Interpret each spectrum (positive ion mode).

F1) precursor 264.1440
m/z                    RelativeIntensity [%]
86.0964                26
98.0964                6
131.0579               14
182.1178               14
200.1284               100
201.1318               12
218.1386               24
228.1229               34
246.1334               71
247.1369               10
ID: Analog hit: a known compound | CC(C)(C)C(N)C(=O)OCC(=O)C(O)C(O)C(O)CO | [M+H]+ | delta -30.0106 | -CH2O. Formula C11H21NO6, [M+H]+. Treat the relationship as a lead only. Retention 22 s.
Assigned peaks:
86.0964 C5H12N+
98.0964 C6H12N+
182.1178 C10H16NO2+ loss of CH6O4
200.1284 C10H18NO3+ loss of CH2O2 + H2O
218.1386 C10H20NO4+ loss of CH2O2
228.1229 C11H18NO4+ loss of 2 H2O
246.1334 C11H20NO5+ loss of H2O

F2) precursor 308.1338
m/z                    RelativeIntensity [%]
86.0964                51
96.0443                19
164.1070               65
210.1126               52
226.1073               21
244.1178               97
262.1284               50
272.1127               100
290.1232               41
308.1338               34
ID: Ion C12H22NO8+, likely [M+H]+ of C12H21NO8; structure open. Class: Carboxylic acids and derivatives. Confidence 0.98. Retention 22 s.
Assigned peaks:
86.0964 C5H12N+
96.0443 C5H6NO+
164.1070 C10H14NO+
210.1126 C11H16NO3+ loss of CH6O5
226.1073 C11H16NO4+ loss of CH6O4
244.1178 C11H18NO5+ loss of CH2O2 + H2O
262.1284 C11H20NO6+ loss of CH2O2
272.1127 C12H18NO6+ loss of 2 H2O
290.1232 C12H20NO7+ loss of H2O
308.1338 C12H22NO8+ precursor
Chance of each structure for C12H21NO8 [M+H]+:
0.14 CC(C)CC(NC(=O)C1OC(O)C(O)C(O)C1O)C(=O)O (in silico)
0.03 CCC(C)C(NC(=O)C1OC(O)C(O)C(O)C1O)C(=O)O (in silico)
0.83 not listed

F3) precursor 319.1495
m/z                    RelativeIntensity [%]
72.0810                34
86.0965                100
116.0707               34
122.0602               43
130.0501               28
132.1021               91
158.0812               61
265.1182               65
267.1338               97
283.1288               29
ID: Tentative composition C13H23N2O7+. Class: Carboxylic acids and derivatives. Confidence 0.77. Retention 21 s.
Assigned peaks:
72.0810 C4H10N+
86.0965 C5H12N+
116.0707 C5H10NO2+
122.0602 C7H8NO+
130.0501 C5H8NO3+
132.1021 C6H14NO2+
158.0812 C7H12NO3+
265.1182 C13H17N2O4+ loss of 3 H2O
283.1288 C13H19N2O5+ loss of 2 H2O

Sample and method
Source: Homo sapiens
Mass spectrometer: Q Exactive
Preparation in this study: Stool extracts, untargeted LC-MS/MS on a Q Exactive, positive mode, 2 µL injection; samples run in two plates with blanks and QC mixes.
Run details: method: positive mode, Q Exactive; material: stool; clinical group: schizophrenia
Data set: Schizophrenia and aging study
Keywords: Metabolomics, Stool, LC/MS
